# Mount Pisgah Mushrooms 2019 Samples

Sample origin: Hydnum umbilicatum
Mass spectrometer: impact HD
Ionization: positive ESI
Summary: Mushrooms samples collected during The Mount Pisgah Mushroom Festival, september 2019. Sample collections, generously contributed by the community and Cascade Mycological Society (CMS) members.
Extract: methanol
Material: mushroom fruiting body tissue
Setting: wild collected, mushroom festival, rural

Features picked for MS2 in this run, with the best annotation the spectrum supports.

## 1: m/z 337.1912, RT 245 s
strong (>30%): 259.1554 [C16H21NO2+•] 291.1836 319.1805 [C21H23N2O+]
medium (5-30%): 149.0377 260.1580 287.1536 [C20H19N2+] 292.1857 320.1839
weak (<5%): 175.0557 181.0675 288.1536
ID: The ion is C21H25N2O2+. (p = 0.95)

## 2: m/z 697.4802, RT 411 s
strong (>30%): 599.5010 [C39H67O4+] 600.5085 [C39H68O4+•] 601.5131
medium (5-30%): 95.0566 121.0753 135.0930 154.9935 175.1280 263.2238 276.2555 319.2517 337.2646 338.2628 575.5078 597.4805 602.5157 622.0399 695.4672
ID: Likely formula C39H69O8P ([M+H]+, ion C39H70O8P+). (p = 0.91)
